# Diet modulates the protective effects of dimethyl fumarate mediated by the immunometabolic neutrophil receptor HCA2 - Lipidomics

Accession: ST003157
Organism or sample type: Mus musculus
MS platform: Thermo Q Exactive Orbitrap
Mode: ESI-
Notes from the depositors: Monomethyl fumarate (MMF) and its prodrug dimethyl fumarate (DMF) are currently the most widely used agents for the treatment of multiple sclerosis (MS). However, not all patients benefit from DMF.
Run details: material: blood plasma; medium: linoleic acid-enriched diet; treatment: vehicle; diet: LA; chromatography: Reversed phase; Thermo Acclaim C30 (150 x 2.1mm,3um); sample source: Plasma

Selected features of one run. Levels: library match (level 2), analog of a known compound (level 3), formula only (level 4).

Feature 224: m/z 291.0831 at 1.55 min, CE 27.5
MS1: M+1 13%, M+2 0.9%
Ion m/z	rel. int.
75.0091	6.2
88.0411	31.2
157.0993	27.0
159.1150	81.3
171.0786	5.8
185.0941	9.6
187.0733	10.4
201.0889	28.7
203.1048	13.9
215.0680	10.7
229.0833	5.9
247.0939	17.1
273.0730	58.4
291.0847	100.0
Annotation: [M-H]-, C10H16N2O8, O=C(O)CN(CCN(CC(=O)O)CC(=O)O)CC(=O)O, EDTA [level 2] Regioisomers cannot be ruled out by MS2.
Peak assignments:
75.0091: C2H3O3-
88.0411: C3H6NO2-
157.0993: C7H13N2O2-
159.1150: C7H15N2O2-
171.0786: C7H11N2O3-
185.0941: C8H13N2O3-
187.0733: C7H11N2O4-
201.0889: C8H13N2O4- (loss of C2H2O4)
203.1048: C8H15N2O4- (loss of C2O4)
215.0680: C8H11N2O5- (loss of C2H4O3)
229.0833: C9H13N2O5- (loss of CH2O3)
247.0939: C9H15N2O6- (loss of CO2)
273.0730: C10H13N2O7- (loss of H2O)
291.0847: C10H15N2O8- precursor

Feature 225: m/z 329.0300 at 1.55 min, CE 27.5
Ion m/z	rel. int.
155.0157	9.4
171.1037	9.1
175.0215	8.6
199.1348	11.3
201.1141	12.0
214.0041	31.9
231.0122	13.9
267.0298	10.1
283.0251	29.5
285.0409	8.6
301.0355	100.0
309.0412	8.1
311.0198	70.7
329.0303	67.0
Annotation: Composition C16H9O8-; not identified further.
Peak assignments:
285.0409: C15H9O6- (loss of CO2)
301.0355: C15H9O7- (loss of CO)
329.0303: C16H9O8- precursor

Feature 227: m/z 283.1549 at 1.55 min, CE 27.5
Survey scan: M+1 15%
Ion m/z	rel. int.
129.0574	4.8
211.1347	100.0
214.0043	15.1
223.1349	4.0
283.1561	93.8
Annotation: Composition C15H23O5-; not identified further.
Peak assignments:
129.0574: C6H9O3-
211.1347: C12H19O3- (loss of C3H4O2)
223.1349: C13H19O3- (loss of C2H4O2)
283.1561: C15H23O5- precursor

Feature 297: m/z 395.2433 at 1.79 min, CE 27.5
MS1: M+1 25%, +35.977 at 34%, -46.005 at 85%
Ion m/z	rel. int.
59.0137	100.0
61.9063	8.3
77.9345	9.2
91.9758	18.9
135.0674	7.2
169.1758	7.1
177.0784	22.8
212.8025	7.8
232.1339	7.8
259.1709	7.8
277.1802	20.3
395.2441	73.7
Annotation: Composition C22H35O6-; not identified further.
Peak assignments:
59.0137: C2H3O2-
135.0674: C5H11O4-
177.0784: C7H13O5-
259.1709: C17H23O2-
277.1802: C17H25O3-
395.2441: C22H35O6- precursor

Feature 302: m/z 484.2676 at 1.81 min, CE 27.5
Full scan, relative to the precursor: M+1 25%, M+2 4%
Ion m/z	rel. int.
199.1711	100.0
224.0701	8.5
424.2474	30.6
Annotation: Level 3: LPC 12:0 | C20H42NO7P | [M+HCOO]-. The spectrum gives chain length, not branching or attachment site.
Peak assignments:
199.1711: C12H23O2-
224.0701: C7H15NO5P-
424.2474: C19H39NO7P- (loss of C2H4O2)

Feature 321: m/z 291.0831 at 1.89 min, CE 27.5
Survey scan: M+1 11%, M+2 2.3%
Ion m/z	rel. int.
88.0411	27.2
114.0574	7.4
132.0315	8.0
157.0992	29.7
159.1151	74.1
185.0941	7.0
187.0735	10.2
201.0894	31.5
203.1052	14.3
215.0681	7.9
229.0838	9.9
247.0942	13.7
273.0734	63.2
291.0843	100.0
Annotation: C10H16N2O8, seen as [M-H]-. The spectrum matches EDTA, O=C(O)CN(CCN(CC(=O)O)CC(=O)O)CC(=O)O (MSI level 2). Stereochemistry is not determined.
Peak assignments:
88.0411: C3H6NO2-
114.0574: C5H8NO2-
132.0315: C4H6NO4- (piece *N(CC(=O)O)CC(=O)O)
157.0992: C7H13N2O2-
159.1151: C7H15N2O2-
185.0941: C8H13N2O3-
187.0735: C7H11N2O4-
201.0894: C8H13N2O4- (loss of C2H2O4)
203.1052: C8H15N2O4- (loss of C2O4)
215.0681: C8H11N2O5- (loss of C2H4O3)
229.0838: C9H13N2O5- (loss of CH2O3)
247.0942: C9H15N2O6- (loss of CO2)
273.0734: C10H13N2O7- (loss of H2O)
291.0843: C10H15N2O8- precursor

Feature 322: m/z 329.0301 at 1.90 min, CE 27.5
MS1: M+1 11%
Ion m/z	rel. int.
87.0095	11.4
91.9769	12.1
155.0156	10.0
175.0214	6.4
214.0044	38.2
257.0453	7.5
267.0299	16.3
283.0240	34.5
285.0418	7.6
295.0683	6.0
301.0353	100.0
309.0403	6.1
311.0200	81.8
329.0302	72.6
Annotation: Composition C16H9O8-; not identified further.
Peak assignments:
257.0453: C14H9O5- (loss of C2O3)
285.0418: C15H9O6- (loss of CO2)
301.0353: C15H9O7- (loss of CO)
329.0302: C16H9O8- precursor

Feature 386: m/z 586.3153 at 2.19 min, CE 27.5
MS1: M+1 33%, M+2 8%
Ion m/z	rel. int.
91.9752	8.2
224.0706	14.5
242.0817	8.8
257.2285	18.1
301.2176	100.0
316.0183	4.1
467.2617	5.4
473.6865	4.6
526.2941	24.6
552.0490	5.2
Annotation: lysophosphatidylcholine; LPC 20:5; C28H48NO7P; [M+HCOO]-.
Peak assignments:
257.2285: C19H29-
301.2176: C20H29O2-
526.2941: C27H45NO7P- (loss of C2H4O2)

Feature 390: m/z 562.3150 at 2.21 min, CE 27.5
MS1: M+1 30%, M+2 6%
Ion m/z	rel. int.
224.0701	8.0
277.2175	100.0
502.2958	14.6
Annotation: Level 3: LPC 18:3 | C26H48NO7P | [M+HCOO]-. Double-bond position and branching are not determined.
Peak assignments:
224.0701: C7H15NO5P-
277.2175: C18H29O2-
502.2958: C25H45NO7P- (loss of C2H4O2)

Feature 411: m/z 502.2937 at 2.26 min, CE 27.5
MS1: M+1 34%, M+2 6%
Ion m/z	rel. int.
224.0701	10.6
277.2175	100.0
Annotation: Ion C25H45NO7P-, likely [M-H]- of C25H46NO7P; structure open. Likely class: Glycerophospholipids.
Peak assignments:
224.0701: C7H15NO5P-
277.2175: C18H29O2-
Structure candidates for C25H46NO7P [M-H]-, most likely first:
CCC=CCC=CCC=CCCCCCCCC(=O)OCC(O)COP(=O)(O)OCCN(C)C 43%
other 57%

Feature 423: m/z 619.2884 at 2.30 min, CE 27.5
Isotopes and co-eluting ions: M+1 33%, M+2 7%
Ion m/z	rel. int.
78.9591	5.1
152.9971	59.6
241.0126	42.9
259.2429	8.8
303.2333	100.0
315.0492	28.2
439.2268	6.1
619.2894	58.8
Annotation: LPI 20:4, C29H49O12P, [M-H]-; lysophosphatidylinositol by its class-specific fragments. The chain is known only by its carbons and double bonds.
Peak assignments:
78.9591: O3P-
152.9971: C3H6O5P-
241.0126: C6H10O8P-
259.2429: C19H31-
303.2333: C20H31O2-
439.2268: C23H36O6P-
619.2894: C29H48O12P- precursor

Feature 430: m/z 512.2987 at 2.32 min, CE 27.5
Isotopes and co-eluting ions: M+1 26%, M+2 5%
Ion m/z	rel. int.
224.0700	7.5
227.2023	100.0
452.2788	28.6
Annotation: [M+HCOO]- of LPC 14:0, C22H46NO7P (rule-based lipid annotation).
Peak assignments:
224.0700: C7H15NO5P-
227.2023: C14H27O2-
452.2788: C21H43NO7P- (loss of C2H4O2)

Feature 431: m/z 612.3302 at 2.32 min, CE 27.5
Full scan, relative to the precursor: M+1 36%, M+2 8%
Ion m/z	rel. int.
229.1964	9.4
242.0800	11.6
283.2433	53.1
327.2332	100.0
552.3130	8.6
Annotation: Level 3: LPC 22:6 | C30H50NO7P | [M+HCOO]-. The chain is known only by its carbons and double bonds.
Peak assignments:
229.1964: C17H25-
242.0800: C7H17NO6P-
283.2433: C21H31-
552.3130: C29H47NO7P- (loss of C2H4O2)

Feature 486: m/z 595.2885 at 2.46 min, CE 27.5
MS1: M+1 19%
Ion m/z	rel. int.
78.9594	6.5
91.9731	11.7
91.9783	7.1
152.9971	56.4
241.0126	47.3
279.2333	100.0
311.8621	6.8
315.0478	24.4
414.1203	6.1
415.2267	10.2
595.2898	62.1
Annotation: Level 3: LPI 18:2 | C27H49O12P | [M-H]-. The chain is known only by its carbons and double bonds.
Peak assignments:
78.9594: O3P-
152.9971: C3H6O5P-
241.0126: C6H10O8P-
279.2333: C18H31O2-
415.2267: C21H36O6P-
595.2898: C27H48O12P- precursor

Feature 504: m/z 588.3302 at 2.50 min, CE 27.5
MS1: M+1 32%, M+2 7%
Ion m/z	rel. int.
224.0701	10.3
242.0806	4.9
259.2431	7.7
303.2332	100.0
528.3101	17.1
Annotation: Level 3: LPC 20:4 | C28H50NO7P | [M+HCOO]-. The chain is known only by its carbons and double bonds.
Peak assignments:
224.0701: C7H15NO5P-
242.0806: C7H17NO6P-
259.2431: C19H31-
303.2332: C20H31O2-
528.3101: C27H47NO7P- (loss of C2H4O2)

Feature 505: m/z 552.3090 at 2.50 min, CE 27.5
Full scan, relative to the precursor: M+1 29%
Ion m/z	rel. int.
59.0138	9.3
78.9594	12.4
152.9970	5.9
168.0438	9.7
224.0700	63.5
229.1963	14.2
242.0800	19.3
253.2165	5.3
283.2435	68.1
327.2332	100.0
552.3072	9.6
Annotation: Composition C29H47NO7P-; not identified further. Likely class: Glycerophospholipids.
Peak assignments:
59.0138: C2H3O2-
78.9594: O3P-
152.9970: C3H6O5P-
168.0438: C4H11NO4P-
224.0700: C7H15NO5P-
229.1963: C17H25-
242.0800: C7H17NO6P-
253.2165: C16H29O2-
283.2435: C21H31-
552.3072: C29H47NO7P- precursor

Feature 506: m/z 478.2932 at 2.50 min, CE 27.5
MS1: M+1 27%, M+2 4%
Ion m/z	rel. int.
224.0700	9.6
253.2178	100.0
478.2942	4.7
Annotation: Ion C23H45NO7P-, likely [M-H]- of C23H46NO7P; structure open. Likely class: Glycerophospholipids.
Peak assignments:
224.0700: C7H15NO5P-
253.2178: C16H29O2-
478.2942: C23H45NO7P- precursor
Structure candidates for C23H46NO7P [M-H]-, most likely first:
CCCCCCC=CCCCCCCCC(=O)OCC(O)COP(=O)(O)OCCN(C)C (in silico) 15%
other 85%

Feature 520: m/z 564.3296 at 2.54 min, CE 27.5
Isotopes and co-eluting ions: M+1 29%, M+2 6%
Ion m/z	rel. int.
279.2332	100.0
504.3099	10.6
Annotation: Lipid: LPC 18:2 (C26H50NO7P, [M+HCOO]-). The chain is known only by its carbons and double bonds.
Peak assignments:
279.2332: C18H31O2-
504.3099: C25H47NO7P- (loss of C2H4O2)

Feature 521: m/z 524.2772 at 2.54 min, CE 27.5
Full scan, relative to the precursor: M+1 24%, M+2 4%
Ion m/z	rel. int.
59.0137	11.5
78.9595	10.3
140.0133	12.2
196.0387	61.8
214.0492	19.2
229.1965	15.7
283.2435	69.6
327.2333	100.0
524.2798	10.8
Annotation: lysophosphatidylethanolamine; LPE 22:6; C27H44NO7P; [M-H]-.
Peak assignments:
59.0137: C2H3O2-
78.9595: O3P-
196.0387: C5H11NO5P-
214.0492: C5H13NO6P-
229.1965: C17H25-
283.2435: C21H31-
524.2798: C27H43NO7P- precursor

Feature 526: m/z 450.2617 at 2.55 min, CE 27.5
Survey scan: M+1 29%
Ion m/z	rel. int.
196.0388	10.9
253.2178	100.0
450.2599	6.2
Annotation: lysophosphatidylethanolamine; LPE 16:1; C21H42NO7P; [M-H]-.
Peak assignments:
196.0388: C5H11NO5P-
253.2178: C16H29O2-
450.2599: C21H41NO7P- precursor

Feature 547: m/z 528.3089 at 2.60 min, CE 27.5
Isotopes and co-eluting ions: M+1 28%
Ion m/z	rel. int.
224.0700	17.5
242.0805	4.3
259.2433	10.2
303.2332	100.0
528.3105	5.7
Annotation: Ion C27H47NO7P-, likely [M-H]- of C27H48NO7P; structure open. Likely class: Glycerophospholipids.
Peak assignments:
224.0700: C7H15NO5P-
242.0805: C7H17NO6P-
259.2433: C19H31-
303.2332: C20H31O2-
528.3105: C27H47NO7P- precursor

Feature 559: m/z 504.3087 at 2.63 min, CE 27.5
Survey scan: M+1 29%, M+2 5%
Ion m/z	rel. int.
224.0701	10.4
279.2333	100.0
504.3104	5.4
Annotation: Ion C25H47NO7P-, likely [M-H]- of C25H48NO7P; structure open. Likely class: Glycerophospholipids.
Peak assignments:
224.0701: C7H15NO5P-
279.2333: C18H31O2-
504.3104: C25H47NO7P- precursor
Structure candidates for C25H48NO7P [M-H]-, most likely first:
CCCCCC=CCC=CCCCCCCCC(=O)OCC(O)COP(=O)(O)OCCN(C)C (in silico) 13%
CCCCCC=CCC=CCCCCCCCC(=O)OC(CO)COP(=O)(O)OCCN(C)C 13%
other 74%

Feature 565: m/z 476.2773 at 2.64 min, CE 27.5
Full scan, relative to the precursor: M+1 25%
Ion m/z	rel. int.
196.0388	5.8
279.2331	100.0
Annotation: [M-H]- of LPE 18:2, C23H44NO7P (rule-based lipid annotation).
Peak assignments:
196.0388: C5H11NO5P-
279.2331: C18H31O2-

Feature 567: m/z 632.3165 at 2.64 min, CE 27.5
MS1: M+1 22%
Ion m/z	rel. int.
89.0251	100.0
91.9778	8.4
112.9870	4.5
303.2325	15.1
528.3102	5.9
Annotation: Composition C28H52NNaO11P-; not identified further. This ion alone may not settle the call.
Peak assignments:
89.0251: C3H5O3-

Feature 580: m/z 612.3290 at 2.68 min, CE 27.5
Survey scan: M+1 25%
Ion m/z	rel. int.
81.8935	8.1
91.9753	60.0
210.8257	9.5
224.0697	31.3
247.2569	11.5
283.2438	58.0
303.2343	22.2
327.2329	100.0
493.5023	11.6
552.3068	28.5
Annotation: Level 3: LPC 22:6 | C30H50NO7P | [M+HCOO]-.
Peak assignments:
224.0697: C7H15NO5P-
283.2438: C21H31-
303.2343: C20H31O2-
552.3068: C29H47NO7P- (loss of C2H4O2)

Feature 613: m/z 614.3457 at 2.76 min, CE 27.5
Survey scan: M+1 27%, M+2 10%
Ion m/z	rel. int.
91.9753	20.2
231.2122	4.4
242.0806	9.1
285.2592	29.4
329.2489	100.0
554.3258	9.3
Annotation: Level 3: LPC 22:5 | C30H52NO7P | [M+HCOO]-.
Peak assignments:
231.2122: C17H27-
242.0806: C7H17NO6P-
285.2592: C21H33-
329.2489: C22H33O2-
554.3258: C29H49NO7P- (loss of C2H4O2)

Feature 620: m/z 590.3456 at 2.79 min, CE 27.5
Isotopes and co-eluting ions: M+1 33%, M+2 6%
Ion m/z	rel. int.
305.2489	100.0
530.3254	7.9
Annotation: Fragments are those of a lysophosphatidylcholine. Mass fits LPC 20:3, C28H52NO7P, as [M+HCOO]-.
Peak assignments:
305.2489: C20H33O2-
530.3254: C27H49NO7P- (loss of C2H4O2)

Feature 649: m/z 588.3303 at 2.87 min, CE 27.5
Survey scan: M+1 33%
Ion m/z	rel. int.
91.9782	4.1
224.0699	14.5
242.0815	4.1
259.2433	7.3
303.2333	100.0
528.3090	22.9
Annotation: Level 3: LPC 20:4 | C28H50NO7P | [M+HCOO]-.
Peak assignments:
224.0699: C7H15NO5P-
259.2433: C19H31-
303.2333: C20H31O2-
528.3090: C27H47NO7P- (loss of C2H4O2)

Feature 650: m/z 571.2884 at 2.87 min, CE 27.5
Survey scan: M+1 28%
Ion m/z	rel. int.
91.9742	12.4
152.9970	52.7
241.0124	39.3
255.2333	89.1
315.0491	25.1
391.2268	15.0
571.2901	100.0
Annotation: Level 3: LPI 16:0 | C25H49O12P | [M-H]-. The spectrum gives chain length, not branching or attachment site.
Peak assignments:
152.9970: C3H6O5P-
241.0124: C6H10O8P-
255.2333: C16H31O2-
315.0491: C9H16O10P-
391.2268: C19H36O6P-
571.2901: C25H48O12P- precursor

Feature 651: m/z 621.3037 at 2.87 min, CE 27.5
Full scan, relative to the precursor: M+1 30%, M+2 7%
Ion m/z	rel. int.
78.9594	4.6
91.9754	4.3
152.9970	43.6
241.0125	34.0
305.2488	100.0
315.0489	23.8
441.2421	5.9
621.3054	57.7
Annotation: lysophosphatidylinositol; LPI 20:3; C29H51O12P; [M-H]-. Double-bond position and branching are not determined.
Peak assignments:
78.9594: O3P-
152.9970: C3H6O5P-
241.0125: C6H10O8P-
305.2488: C20H33O2-
441.2421: C23H38O6P-
621.3054: C29H50O12P- precursor

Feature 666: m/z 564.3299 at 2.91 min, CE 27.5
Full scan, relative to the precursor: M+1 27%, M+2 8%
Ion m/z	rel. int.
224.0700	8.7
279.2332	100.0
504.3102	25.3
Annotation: [M+HCOO]- of LPC 18:2, C26H50NO7P (rule-based lipid annotation). Double-bond position and branching are not determined.
Peak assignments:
224.0700: C7H15NO5P-
279.2332: C18H31O2-
504.3102: C25H47NO7P- (loss of C2H4O2)

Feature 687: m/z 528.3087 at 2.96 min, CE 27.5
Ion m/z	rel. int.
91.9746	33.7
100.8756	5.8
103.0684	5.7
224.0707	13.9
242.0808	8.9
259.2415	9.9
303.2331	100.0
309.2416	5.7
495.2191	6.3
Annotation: Ion C27H47NO7P-, likely [M-H]- of C27H48NO7P; structure open. Likely class: Glycerophospholipids.
Peak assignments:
259.2415: C19H31-
303.2331: C20H31O2-

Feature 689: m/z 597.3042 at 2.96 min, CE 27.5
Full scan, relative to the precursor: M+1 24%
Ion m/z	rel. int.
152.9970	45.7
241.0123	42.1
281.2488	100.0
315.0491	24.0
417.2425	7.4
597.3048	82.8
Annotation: Level 3: LPI 18:1 | C27H51O12P | [M-H]-. Double-bond position and branching are not determined.
Peak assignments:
152.9970: C3H6O5P-
241.0123: C6H10O8P-
281.2488: C18H33O2-
417.2425: C21H38O6P-
597.3048: C27H50O12P- precursor
